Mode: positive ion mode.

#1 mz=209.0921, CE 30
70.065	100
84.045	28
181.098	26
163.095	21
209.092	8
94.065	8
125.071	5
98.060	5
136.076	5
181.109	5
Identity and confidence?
Composition C10H13N2O3+; not identified further. Likely class: Carboxylic acids and derivatives.
Peak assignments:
70.065: C4H8N+
84.045: C4H6NO+
94.065: C6H8N+
98.060: C5H8NO+
125.071: C6H9N2O+ (loss of C4H4O2)
136.076: C8H10NO+ (loss of C2H3NO2)
181.098: C9H13N2O2+ (loss of CO)
209.092: C10H13N2O3+ precursor
Structure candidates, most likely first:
1,7-diazatricyclo[7.3.0.03,7]dodecane-2,6,8-trione, O=C1C2CCC(=O)N2C(=O)C2CCCN12 as [M+H]+: 21%
Cyclo(Pro-Glu), O=C(O)CCC1NC(=O)C2CCCN2C1=O as [M+H-H2O]+: 10%
PyroGlu-Pro, O=C1CCC(C(=O)N2CCCC2C(=O)O)N1 as [M+H-H2O]+: 6%
other: 63%

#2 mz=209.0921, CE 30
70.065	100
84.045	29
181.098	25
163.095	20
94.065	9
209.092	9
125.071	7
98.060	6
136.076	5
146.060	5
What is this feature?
Composition C10H13N2O3+; not identified further. Likely class: Carboxylic acids and derivatives.
Peak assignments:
70.065: C4H8N+
84.045: C4H6NO+
94.065: C6H8N+
98.060: C5H8NO+
125.071: C6H9N2O+ (loss of C4H4O2)
136.076: C8H10NO+ (loss of C2H3NO2)
146.060: C9H8NO+ (loss of CH5NO2)
181.098: C9H13N2O2+ (loss of CO)
209.092: C10H13N2O3+ precursor
Structure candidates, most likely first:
1,7-diazatricyclo[7.3.0.03,7]dodecane-2,6,8-trione, O=C1C2CCC(=O)N2C(=O)C2CCCN12 as [M+H]+: 21%
Cyclo(Pro-Glu), O=C(O)CCC1NC(=O)C2CCCN2C1=O as [M+H-H2O]+: 10%
PyroGlu-Pro, O=C1CCC(C(=O)N2CCCC2C(=O)O)N1 as [M+H-H2O]+: 6%
other: 63%

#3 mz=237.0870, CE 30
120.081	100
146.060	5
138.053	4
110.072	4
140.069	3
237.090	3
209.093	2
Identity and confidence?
Tentative composition C11H13N2O4+.
Peak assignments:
120.081: C8H10N+
146.060: C9H8NO+ (loss of C2H5NO3)
237.090: C11H13N2O4+ precursor

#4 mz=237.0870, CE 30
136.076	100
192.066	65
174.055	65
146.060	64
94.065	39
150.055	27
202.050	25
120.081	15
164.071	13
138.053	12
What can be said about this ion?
[M+H]+ of Formylkynurenine (C11H12N2O4); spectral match. NC(CC(=O)c1ccccc1NC=O)C(=O)O. (Organooxygen compounds).
Peak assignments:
94.065: C6H8N+
136.076: C8H10NO+
146.060: C9H8NO+ (loss of C2H5NO3)
150.055: C8H8NO2+ (piece *C(=O)c1ccccc1NC=O)
164.071: C9H10NO2+ (piece *CC(=O)c1ccccc1NC=O)
174.055: C10H8NO2+ (loss of CH5NO2)
192.066: C10H10NO3+ (loss of CH3NO)
202.050: C11H8NO3+ (loss of H2O + NH3)

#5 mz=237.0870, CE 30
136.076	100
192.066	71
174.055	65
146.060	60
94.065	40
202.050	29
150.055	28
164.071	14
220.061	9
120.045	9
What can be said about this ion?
Formylkynurenine, C11H12N2O4, [M+H]+, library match (level 2). SMILES NC(CC(=O)c1ccccc1NC=O)C(=O)O. Compound class: Organooxygen compounds.
Peak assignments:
94.065: C6H8N+
120.045: C7H6NO+ (piece *c1ccccc1NC=O)
136.076: C8H10NO+
146.060: C9H8NO+ (loss of C2H5NO3)
150.055: C8H8NO2+ (piece *C(=O)c1ccccc1NC=O)
164.071: C9H10NO2+ (piece *CC(=O)c1ccccc1NC=O)
174.055: C10H8NO2+ (loss of CH5NO2)
192.066: C10H10NO3+ (loss of CH3NO)
202.050: C11H8NO3+ (loss of H2O + NH3)
220.061: C11H10NO4+ (loss of NH3)

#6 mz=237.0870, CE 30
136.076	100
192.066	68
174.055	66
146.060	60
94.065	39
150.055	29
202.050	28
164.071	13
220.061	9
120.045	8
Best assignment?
[M+H]+ of Formylkynurenine (C11H12N2O4); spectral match. N(C=O)c1ccccc1C(=O)CC(N)C(=O)O. Belongs to Organic oxygen compounds / Organooxygen compounds.
Peak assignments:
94.065: C6H8N+
120.045: C7H6NO+ (piece *c1ccccc1NC=O)
136.076: C8H10NO+
146.060: C9H8NO+ (loss of C2H5NO3)
150.055: C8H8NO2+ (piece *C(=O)c1ccccc1NC=O)
164.071: C9H10NO2+ (piece *CC(=O)c1ccccc1NC=O)
174.055: C10H8NO2+ (loss of CH5NO2)
192.066: C10H10NO3+ (loss of CH3NO)
202.050: C11H8NO3+ (loss of H2O + NH3)
220.061: C11H10NO4+ (loss of NH3)

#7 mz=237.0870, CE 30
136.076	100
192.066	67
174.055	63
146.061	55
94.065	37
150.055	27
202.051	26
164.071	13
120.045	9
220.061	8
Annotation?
Level 2: Formylkynurenine | C11H12N2O4 | [M+H]+ | NC(CC(=O)c1ccccc1NC=O)C(=O)O. Belongs to Organic oxygen compounds > Organooxygen compounds.
Peak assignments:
94.065: C6H8N+
120.045: C7H6NO+ (piece *c1ccccc1NC=O)
136.076: C8H10NO+
146.061: C9H8NO+ (loss of C2H5NO3)
150.055: C8H8NO2+ (piece *C(=O)c1ccccc1NC=O)
164.071: C9H10NO2+ (piece *CC(=O)c1ccccc1NC=O)
174.055: C10H8NO2+ (loss of CH5NO2)
192.066: C10H10NO3+ (loss of CH3NO)
202.051: C11H8NO3+ (loss of H2O + NH3)
220.061: C11H10NO4+ (loss of NH3)

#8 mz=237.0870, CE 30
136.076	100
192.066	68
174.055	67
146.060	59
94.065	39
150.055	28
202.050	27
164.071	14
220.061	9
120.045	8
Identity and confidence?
Putatively Formylkynurenine (C11H12N2O4, [M+H]+): NC(CC(=O)c1ccccc1NC=O)C(=O)O. Belongs to Organic oxygen compounds / Organooxygen compounds.
Peak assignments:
94.065: C6H8N+
120.045: C7H6NO+ (piece *c1ccccc1NC=O)
136.076: C8H10NO+
146.060: C9H8NO+ (loss of C2H5NO3)
150.055: C8H8NO2+ (piece *C(=O)c1ccccc1NC=O)
164.071: C9H10NO2+ (piece *CC(=O)c1ccccc1NC=O)
174.055: C10H8NO2+ (loss of CH5NO2)
192.066: C10H10NO3+ (loss of CH3NO)
202.050: C11H8NO3+ (loss of H2O + NH3)
220.061: C11H10NO4+ (loss of NH3)

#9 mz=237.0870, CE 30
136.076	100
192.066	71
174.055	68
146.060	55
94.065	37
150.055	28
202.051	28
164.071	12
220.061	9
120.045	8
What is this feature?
[M+H]+, C11H12N2O4, NC(CC(=O)c1ccccc1NC=O)C(=O)O, Formylkynurenine [level 2]. Compound class: Organooxygen compounds.
Peak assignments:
94.065: C6H8N+
120.045: C7H6NO+ (piece *c1ccccc1NC=O)
136.076: C8H10NO+
146.060: C9H8NO+ (loss of C2H5NO3)
150.055: C8H8NO2+ (piece *C(=O)c1ccccc1NC=O)
164.071: C9H10NO2+ (piece *CC(=O)c1ccccc1NC=O)
174.055: C10H8NO2+ (loss of CH5NO2)
192.066: C10H10NO3+ (loss of CH3NO)
202.051: C11H8NO3+ (loss of H2O + NH3)
220.061: C11H10NO4+ (loss of NH3)

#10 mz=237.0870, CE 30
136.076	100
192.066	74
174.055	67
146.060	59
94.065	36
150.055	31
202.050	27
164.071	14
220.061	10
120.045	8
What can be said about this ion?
[M+H]+, C11H12N2O4, NC(CC(=O)c1ccccc1NC=O)C(=O)O, Formylkynurenine [level 2]. Class: Organooxygen compounds.
Peak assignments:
94.065: C6H8N+
120.045: C7H6NO+ (piece *c1ccccc1NC=O)
136.076: C8H10NO+
146.060: C9H8NO+ (loss of C2H5NO3)
150.055: C8H8NO2+ (piece *C(=O)c1ccccc1NC=O)
164.071: C9H10NO2+ (piece *CC(=O)c1ccccc1NC=O)
174.055: C10H8NO2+ (loss of CH5NO2)
192.066: C10H10NO3+ (loss of CH3NO)
202.050: C11H8NO3+ (loss of H2O + NH3)
220.061: C11H10NO4+ (loss of NH3)

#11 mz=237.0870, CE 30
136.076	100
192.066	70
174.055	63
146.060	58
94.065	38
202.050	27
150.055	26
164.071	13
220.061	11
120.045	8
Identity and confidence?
Level 2: Formylkynurenine | C11H12N2O4 | [M+H]+ | NC(CC(=O)c1ccccc1NC=O)C(=O)O. Compound class: Organic oxygen compounds / Organooxygen compounds.
Peak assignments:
94.065: C6H8N+
120.045: C7H6NO+ (piece *c1ccccc1NC=O)
136.076: C8H10NO+
146.060: C9H8NO+ (loss of C2H5NO3)
150.055: C8H8NO2+ (piece *C(=O)c1ccccc1NC=O)
164.071: C9H10NO2+ (piece *CC(=O)c1ccccc1NC=O)
174.055: C10H8NO2+ (loss of CH5NO2)
192.066: C10H10NO3+ (loss of CH3NO)
202.050: C11H8NO3+ (loss of H2O + NH3)
220.061: C11H10NO4+ (loss of NH3)

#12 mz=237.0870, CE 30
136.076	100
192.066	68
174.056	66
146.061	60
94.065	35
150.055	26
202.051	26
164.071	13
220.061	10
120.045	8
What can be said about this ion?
[M+H]+, C11H12N2O4, NC(CC(=O)c1ccccc1NC=O)C(=O)O, Formylkynurenine [level 2]. (Organooxygen compounds).
Peak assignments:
94.065: C6H8N+
120.045: C7H6NO+ (piece *c1ccccc1NC=O)
136.076: C8H10NO+
146.061: C9H8NO+ (loss of C2H5NO3)
150.055: C8H8NO2+ (piece *C(=O)c1ccccc1NC=O)
164.071: C9H10NO2+ (piece *CC(=O)c1ccccc1NC=O)
174.056: C10H8NO2+ (loss of CH5NO2)
192.066: C10H10NO3+ (loss of CH3NO)
202.051: C11H8NO3+ (loss of H2O + NH3)
220.061: C11H10NO4+ (loss of NH3)

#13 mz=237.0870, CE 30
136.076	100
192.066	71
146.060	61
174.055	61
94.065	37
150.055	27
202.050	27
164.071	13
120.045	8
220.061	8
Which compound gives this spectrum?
[M+H]+, C11H12N2O4, NC(CC(=O)c1ccccc1NC=O)C(=O)O, Formylkynurenine [level 2]. (Organooxygen compounds).
Peak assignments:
94.065: C6H8N+
120.045: C7H6NO+ (piece *c1ccccc1NC=O)
136.076: C8H10NO+
146.060: C9H8NO+ (loss of C2H5NO3)
150.055: C8H8NO2+ (piece *C(=O)c1ccccc1NC=O)
164.071: C9H10NO2+ (piece *CC(=O)c1ccccc1NC=O)
174.055: C10H8NO2+ (loss of CH5NO2)
192.066: C10H10NO3+ (loss of CH3NO)
202.050: C11H8NO3+ (loss of H2O + NH3)
220.061: C11H10NO4+ (loss of NH3)

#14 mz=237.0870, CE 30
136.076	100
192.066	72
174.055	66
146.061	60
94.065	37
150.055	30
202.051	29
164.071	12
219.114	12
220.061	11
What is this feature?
Formylkynurenine, C11H12N2O4, [M+H]+, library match (level 2). SMILES c1(C(=O)CC(N)C(=O)O)ccccc1NC=O. (Organooxygen compounds).
Peak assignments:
94.065: C6H8N+
136.076: C8H10NO+
146.061: C9H8NO+ (loss of C2H5NO3)
150.055: C8H8NO2+ (piece *C(=O)c1ccccc1NC=O)
164.071: C9H10NO2+ (piece *CC(=O)c1ccccc1NC=O)
174.055: C10H8NO2+ (loss of CH5NO2)
192.066: C10H10NO3+ (loss of CH3NO)
202.051: C11H8NO3+ (loss of H2O + NH3)
220.061: C11H10NO4+ (loss of NH3)

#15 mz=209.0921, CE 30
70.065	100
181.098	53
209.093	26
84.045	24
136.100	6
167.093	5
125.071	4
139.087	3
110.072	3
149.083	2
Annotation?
Composition C10H13N2O3+; not identified further. Likely class: Carboxylic acids and derivatives.
Peak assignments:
70.065: C4H8N+
84.045: C4H6NO+
181.098: C9H13N2O2+ (loss of CO)
209.093: C10H13N2O3+ precursor
Structure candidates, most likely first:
1,7-diazatricyclo[7.3.0.03,7]dodecane-2,6,8-trione, O=C1C2CCC(=O)N2C(=O)C2CCCN12 as [M+H]+: 21%
Cyclo(Pro-Glu), O=C(O)CCC1NC(=O)C2CCCN2C1=O as [M+H-H2O]+: 10%
PyroGlu-Pro, O=C1CCC(C(=O)N2CCCC2C(=O)O)N1 as [M+H-H2O]+: 6%
other: 63%

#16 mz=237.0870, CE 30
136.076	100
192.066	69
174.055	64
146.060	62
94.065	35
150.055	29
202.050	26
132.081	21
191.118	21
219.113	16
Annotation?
Tentative: Formylkynurenine (C11H12N2O4, [M+H]+), NC(CC(=O)c1ccccc1NC=O)C(=O)O, or a close isomer. Belongs to Organic oxygen compounds > Organooxygen compounds.
Peak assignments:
94.065: C6H8N+
136.076: C8H10NO+
146.060: C9H8NO+ (loss of C2H5NO3)
150.055: C8H8NO2+ (loss of C3H5NO2)
174.055: C10H8NO2+ (loss of CH5NO2)
192.066: C10H10NO3+ (loss of CH3NO)
202.050: C11H8NO3+ (loss of H2O + NH3)

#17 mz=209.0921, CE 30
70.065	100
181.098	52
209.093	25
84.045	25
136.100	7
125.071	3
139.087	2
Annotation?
Composition C10H13N2O3+; not identified further. Likely class: Carboxylic acids and derivatives.
Peak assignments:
70.065: C4H8N+
84.045: C4H6NO+
181.098: C9H13N2O2+ (loss of CO)
209.093: C10H13N2O3+ precursor
Structure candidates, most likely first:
1,7-diazatricyclo[7.3.0.03,7]dodecane-2,6,8-trione, O=C1C2CCC(=O)N2C(=O)C2CCCN12 as [M+H]+: 21%
Cyclo(Pro-Glu), O=C(O)CCC1NC(=O)C2CCCN2C1=O as [M+H-H2O]+: 10%
PyroGlu-Pro, O=C1CCC(C(=O)N2CCCC2C(=O)O)N1 as [M+H-H2O]+: 6%
other: 63%

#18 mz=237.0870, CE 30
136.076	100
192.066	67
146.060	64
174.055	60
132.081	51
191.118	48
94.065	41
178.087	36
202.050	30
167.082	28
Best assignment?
[M+H]+ of C11H12N2O4. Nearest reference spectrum Formylkynurenine, NC(CC(=O)c1ccccc1NC=O)C(=O)O; the fit is partial, so an isomer is as likely. Compound class: Organic oxygen compounds / Organooxygen compounds.
Peak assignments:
94.065: C6H8N+
136.076: C8H10NO+
146.060: C9H8NO+ (loss of C2H5NO3)
174.055: C10H8NO2+ (loss of CH5NO2)
192.066: C10H10NO3+ (loss of CH3NO)
202.050: C11H8NO3+ (loss of H2O + NH3)

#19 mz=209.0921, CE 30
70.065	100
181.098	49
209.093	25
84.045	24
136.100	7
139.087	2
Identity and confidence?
Composition C10H13N2O3+; not identified further. Likely class: Carboxylic acids and derivatives.
Peak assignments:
70.065: C4H8N+
84.045: C4H6NO+
181.098: C9H13N2O2+ (loss of CO)
209.093: C10H13N2O3+ precursor
Structure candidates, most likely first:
1,7-diazatricyclo[7.3.0.03,7]dodecane-2,6,8-trione, O=C1C2CCC(=O)N2C(=O)C2CCCN12 as [M+H]+: 21%
Cyclo(Pro-Glu), O=C(O)CCC1NC(=O)C2CCCN2C1=O as [M+H-H2O]+: 10%
PyroGlu-Pro, O=C1CCC(C(=O)N2CCCC2C(=O)O)N1 as [M+H-H2O]+: 6%
other: 63%

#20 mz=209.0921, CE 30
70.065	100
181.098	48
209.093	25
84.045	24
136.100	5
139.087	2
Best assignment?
Composition C10H13N2O3+; not identified further. Likely class: Carboxylic acids and derivatives.
Peak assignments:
70.065: C4H8N+
84.045: C4H6NO+
181.098: C9H13N2O2+ (loss of CO)
209.093: C10H13N2O3+ precursor
Structure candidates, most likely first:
1,7-diazatricyclo[7.3.0.03,7]dodecane-2,6,8-trione, O=C1C2CCC(=O)N2C(=O)C2CCCN12 as [M+H]+: 21%
Cyclo(Pro-Glu), O=C(O)CCC1NC(=O)C2CCCN2C1=O as [M+H-H2O]+: 10%
PyroGlu-Pro, O=C1CCC(C(=O)N2CCCC2C(=O)O)N1 as [M+H-H2O]+: 6%
other: 63%

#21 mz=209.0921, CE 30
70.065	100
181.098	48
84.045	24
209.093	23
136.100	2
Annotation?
Composition C10H13N2O3+; not identified further. Likely class: Carboxylic acids and derivatives.
Peak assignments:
70.065: C4H8N+
84.045: C4H6NO+
181.098: C9H13N2O2+ (loss of CO)
209.093: C10H13N2O3+ precursor
Structure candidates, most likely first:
1,7-diazatricyclo[7.3.0.03,7]dodecane-2,6,8-trione, O=C1C2CCC(=O)N2C(=O)C2CCCN12 as [M+H]+: 21%
Cyclo(Pro-Glu), O=C(O)CCC1NC(=O)C2CCCN2C1=O as [M+H-H2O]+: 10%
PyroGlu-Pro, O=C1CCC(C(=O)N2CCCC2C(=O)O)N1 as [M+H-H2O]+: 6%
other: 63%

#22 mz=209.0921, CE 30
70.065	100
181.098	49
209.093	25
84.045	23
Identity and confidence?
Composition C10H13N2O3+; not identified further. Likely class: Carboxylic acids and derivatives.
Peak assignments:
70.065: C4H8N+
84.045: C4H6NO+
181.098: C9H13N2O2+ (loss of CO)
209.093: C10H13N2O3+ precursor
Structure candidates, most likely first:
1,7-diazatricyclo[7.3.0.03,7]dodecane-2,6,8-trione, O=C1C2CCC(=O)N2C(=O)C2CCCN12 as [M+H]+: 21%
Cyclo(Pro-Glu), O=C(O)CCC1NC(=O)C2CCCN2C1=O as [M+H-H2O]+: 10%
PyroGlu-Pro, O=C1CCC(C(=O)N2CCCC2C(=O)O)N1 as [M+H-H2O]+: 6%
other: 63%

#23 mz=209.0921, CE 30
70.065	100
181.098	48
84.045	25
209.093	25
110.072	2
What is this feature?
Composition C10H13N2O3+; not identified further. Likely class: Carboxylic acids and derivatives.
Peak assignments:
70.065: C4H8N+
84.045: C4H6NO+
181.098: C9H13N2O2+ (loss of CO)
209.093: C10H13N2O3+ precursor
Structure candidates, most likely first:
1,7-diazatricyclo[7.3.0.03,7]dodecane-2,6,8-trione, O=C1C2CCC(=O)N2C(=O)C2CCCN12 as [M+H]+: 21%
Cyclo(Pro-Glu), O=C(O)CCC1NC(=O)C2CCCN2C1=O as [M+H-H2O]+: 10%
PyroGlu-Pro, O=C1CCC(C(=O)N2CCCC2C(=O)O)N1 as [M+H-H2O]+: 6%
other: 63%

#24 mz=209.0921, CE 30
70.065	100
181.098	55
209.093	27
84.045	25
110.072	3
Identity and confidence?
Composition C10H13N2O3+; not identified further. Likely class: Carboxylic acids and derivatives.
Peak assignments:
70.065: C4H8N+
84.045: C4H6NO+
181.098: C9H13N2O2+ (loss of CO)
209.093: C10H13N2O3+ precursor
Structure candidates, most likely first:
1,7-diazatricyclo[7.3.0.03,7]dodecane-2,6,8-trione, O=C1C2CCC(=O)N2C(=O)C2CCCN12 as [M+H]+: 21%
Cyclo(Pro-Glu), O=C(O)CCC1NC(=O)C2CCCN2C1=O as [M+H-H2O]+: 10%
PyroGlu-Pro, O=C1CCC(C(=O)N2CCCC2C(=O)O)N1 as [M+H-H2O]+: 6%
other: 63%

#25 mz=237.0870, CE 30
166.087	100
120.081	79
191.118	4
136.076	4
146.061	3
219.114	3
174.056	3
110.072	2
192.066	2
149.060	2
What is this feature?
Ion C11H13N2O4+, likely [M+H]+ of C11H12N2O4; structure open. Likely class: Carboxylic acids and derivatives.
Peak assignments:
120.081: C8H10N+
166.087: C9H12NO2+ (loss of C2HNO2)
Structure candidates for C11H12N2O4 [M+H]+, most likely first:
NC(=O)C(=O)NC(Cc1ccccc1)C(=O)O (in silico): 18%
other: 82%

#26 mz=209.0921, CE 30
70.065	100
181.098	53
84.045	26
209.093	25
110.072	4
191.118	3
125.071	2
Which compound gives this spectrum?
Composition C10H13N2O3+; not identified further. Likely class: Carboxylic acids and derivatives.
Peak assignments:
70.065: C4H8N+
84.045: C4H6NO+
181.098: C9H13N2O2+ (loss of CO)
209.093: C10H13N2O3+ precursor
Structure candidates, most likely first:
1,7-diazatricyclo[7.3.0.03,7]dodecane-2,6,8-trione, O=C1C2CCC(=O)N2C(=O)C2CCCN12 as [M+H]+: 21%
Cyclo(Pro-Glu), O=C(O)CCC1NC(=O)C2CCCN2C1=O as [M+H-H2O]+: 10%
PyroGlu-Pro, O=C1CCC(C(=O)N2CCCC2C(=O)O)N1 as [M+H-H2O]+: 6%
other: 63%

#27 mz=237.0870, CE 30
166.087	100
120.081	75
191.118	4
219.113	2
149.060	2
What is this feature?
Ion C11H13N2O4+, likely [M+H]+ of C11H12N2O4; structure open. Likely class: Carboxylic acids and derivatives.
Peak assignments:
120.081: C8H10N+
166.087: C9H12NO2+ (loss of C2HNO2)
Structure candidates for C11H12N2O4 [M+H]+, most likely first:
O=CNC(=O)NC(Cc1ccccc1)C(=O)O (in silico): 8%
NC(=O)C(=O)NC(Cc1ccccc1)C(=O)O (in silico): 6%
other: 86%

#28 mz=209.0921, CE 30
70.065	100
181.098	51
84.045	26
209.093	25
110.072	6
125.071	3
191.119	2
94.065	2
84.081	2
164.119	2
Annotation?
Composition C10H13N2O3+; not identified further. Likely class: Carboxylic acids and derivatives.
Peak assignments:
70.065: C4H8N+
84.045: C4H6NO+
181.098: C9H13N2O2+ (loss of CO)
209.093: C10H13N2O3+ precursor
Structure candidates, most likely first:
1,7-diazatricyclo[7.3.0.03,7]dodecane-2,6,8-trione, O=C1C2CCC(=O)N2C(=O)C2CCCN12 as [M+H]+: 21%
Cyclo(Pro-Glu), O=C(O)CCC1NC(=O)C2CCCN2C1=O as [M+H-H2O]+: 10%
PyroGlu-Pro, O=C1CCC(C(=O)N2CCCC2C(=O)O)N1 as [M+H-H2O]+: 6%
other: 63%

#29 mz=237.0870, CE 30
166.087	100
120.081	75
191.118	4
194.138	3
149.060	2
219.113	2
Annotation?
Ion C11H13N2O4+, likely [M+H]+ of C11H12N2O4; structure open. Likely class: Carboxylic acids and derivatives.
Peak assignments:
120.081: C8H10N+
166.087: C9H12NO2+ (loss of C2HNO2)
Structure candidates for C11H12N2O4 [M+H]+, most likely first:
O=CNC(=O)NC(Cc1ccccc1)C(=O)O (in silico): 8%
NC(=O)C(=O)NC(Cc1ccccc1)C(=O)O (in silico): 6%
other: 86%

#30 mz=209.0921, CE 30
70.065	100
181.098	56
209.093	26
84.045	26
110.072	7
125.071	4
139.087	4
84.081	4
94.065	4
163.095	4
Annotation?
Composition C10H13N2O3+; not identified further. Likely class: Carboxylic acids and derivatives.
Peak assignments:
70.065: C4H8N+
84.045: C4H6NO+
84.081: C5H10N+
125.071: C6H9N2O+ (loss of C4H4O2)
139.087: C7H11N2O+ (loss of C3H2O2)
181.098: C9H13N2O2+ (loss of CO)
209.093: C10H13N2O3+ precursor
Structure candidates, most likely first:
1,7-diazatricyclo[7.3.0.03,7]dodecane-2,6,8-trione, O=C1C2CCC(=O)N2C(=O)C2CCCN12 as [M+H]+: 21%
Cyclo(Pro-Glu), O=C(O)CCC1NC(=O)C2CCCN2C1=O as [M+H-H2O]+: 10%
PyroGlu-Pro, O=C1CCC(C(=O)N2CCCC2C(=O)O)N1 as [M+H-H2O]+: 6%
other: 63%

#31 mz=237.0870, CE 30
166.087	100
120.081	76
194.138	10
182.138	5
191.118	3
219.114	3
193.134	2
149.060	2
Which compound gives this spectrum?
Ion C11H13N2O4+, likely [M+H]+ of C11H12N2O4; structure open. Likely class: Carboxylic acids and derivatives.
Peak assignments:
120.081: C8H10N+
166.087: C9H12NO2+ (loss of C2HNO2)
Structure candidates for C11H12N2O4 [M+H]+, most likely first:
O=CNC(=O)NC(Cc1ccccc1)C(=O)O (in silico): 8%
NC(=O)C(=O)NC(Cc1ccccc1)C(=O)O (in silico): 6%
other: 86%

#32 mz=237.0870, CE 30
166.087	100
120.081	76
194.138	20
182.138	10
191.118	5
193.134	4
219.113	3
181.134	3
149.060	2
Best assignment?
Ion C11H13N2O4+, likely [M+H]+ of C11H12N2O4; structure open. Likely class: Carboxylic acids and derivatives.
Peak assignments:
120.081: C8H10N+
166.087: C9H12NO2+ (loss of C2HNO2)
Structure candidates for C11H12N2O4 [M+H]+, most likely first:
NC(=O)C(=O)NC(Cc1ccccc1)C(=O)O (in silico): 18%
other: 82%

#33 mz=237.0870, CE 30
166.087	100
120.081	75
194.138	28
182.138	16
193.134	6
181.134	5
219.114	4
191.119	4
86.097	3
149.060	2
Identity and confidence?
Ion C11H13N2O4+, likely [M+H]+ of C11H12N2O4; structure open. Likely class: Carboxylic acids and derivatives.
Peak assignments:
120.081: C8H10N+
166.087: C9H12NO2+ (loss of C2HNO2)
Structure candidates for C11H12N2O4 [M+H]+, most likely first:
NC(=O)C(=O)NC(Cc1ccccc1)C(=O)O (in silico): 18%
other: 82%

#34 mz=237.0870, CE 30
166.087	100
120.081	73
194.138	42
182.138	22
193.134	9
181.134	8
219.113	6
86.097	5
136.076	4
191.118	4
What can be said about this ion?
Ion C11H13N2O4+, likely [M+H]+ of C11H12N2O4; structure open. Likely class: Carboxylic acids and derivatives.
Peak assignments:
120.081: C8H10N+
166.087: C9H12NO2+ (loss of C2HNO2)
Structure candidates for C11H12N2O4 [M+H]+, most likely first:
NC(=O)C(=O)NC(Cc1ccccc1)C(=O)O (in silico): 18%
other: 82%

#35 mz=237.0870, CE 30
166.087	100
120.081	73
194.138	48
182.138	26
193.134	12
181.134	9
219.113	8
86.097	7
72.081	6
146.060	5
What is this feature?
Ion C11H13N2O4+, likely [M+H]+ of C11H12N2O4; structure open. Likely class: Carboxylic acids and derivatives.
Peak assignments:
120.081: C8H10N+
146.060: C9H8NO+ (loss of C2H5NO3)
166.087: C9H12NO2+ (loss of C2HNO2)
Structure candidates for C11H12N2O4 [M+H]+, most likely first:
NC(=O)C(=O)NC(Cc1ccccc1)C(=O)O (in silico): 18%
other: 82%

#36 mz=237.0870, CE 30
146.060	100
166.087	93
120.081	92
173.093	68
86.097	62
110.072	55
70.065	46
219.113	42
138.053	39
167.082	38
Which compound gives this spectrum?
Tentative composition C11H13N2O4+.
Peak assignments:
70.065: C4H8N+
120.081: C8H10N+
146.060: C9H8NO+ (loss of C2H5NO3)
166.087: C9H12NO2+ (loss of C2HNO2)
167.082: C8H11N2O2+ (loss of C3H2O2)
Structure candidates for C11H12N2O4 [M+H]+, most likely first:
Formylkynurenine, NC(CC(=O)c1ccccc1NC=O)C(=O)O: 16%
NC(=O)C(=O)NC(Cc1ccccc1)C(=O)O (in silico): 5%
other: 79%

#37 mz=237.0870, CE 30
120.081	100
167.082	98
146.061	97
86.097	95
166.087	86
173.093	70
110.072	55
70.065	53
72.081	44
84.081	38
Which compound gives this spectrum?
Tentative composition C11H13N2O4+.
Peak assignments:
70.065: C4H8N+
84.081: C5H10N+
120.081: C8H10N+
146.061: C9H8NO+ (loss of C2H5NO3)
166.087: C9H12NO2+ (loss of C2HNO2)
167.082: C8H11N2O2+ (loss of C3H2O2)
Structure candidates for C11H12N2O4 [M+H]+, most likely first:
Formylkynurenine, NC(CC(=O)c1ccccc1NC=O)C(=O)O: 16%
NC(=O)C(=O)NC(Cc1ccccc1)C(=O)O (in silico): 5%
other: 79%

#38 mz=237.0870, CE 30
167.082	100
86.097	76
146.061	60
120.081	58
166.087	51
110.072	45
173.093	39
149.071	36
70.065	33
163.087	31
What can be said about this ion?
Tentative composition C11H13N2O4+.
Peak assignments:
70.065: C4H8N+
120.081: C8H10N+
146.061: C9H8NO+ (loss of C2H5NO3)
149.071: C8H9N2O+ (loss of C3H4O3)
163.087: C9H11N2O+ (loss of C2H2O3)
166.087: C9H12NO2+ (loss of C2HNO2)
167.082: C8H11N2O2+ (loss of C3H2O2)
Structure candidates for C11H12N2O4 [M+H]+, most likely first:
NC(=O)C(=O)NC(Cc1ccccc1)C(=O)O (in silico): 11%
other: 89%

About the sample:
Source: Bacteroides uniformis
Acquired on: Thermo Orbitrap Exploris 480
Study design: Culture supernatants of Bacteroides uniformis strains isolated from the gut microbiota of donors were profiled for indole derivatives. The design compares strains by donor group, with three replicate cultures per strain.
This injection: medium: tryptic soy broth; strain: strain G3; material: culture supernatant; chromatography: Reversed phase; CORTECS UPLC T3 (50 x 2.1mm, 1.6um); condition: Control
Dataset: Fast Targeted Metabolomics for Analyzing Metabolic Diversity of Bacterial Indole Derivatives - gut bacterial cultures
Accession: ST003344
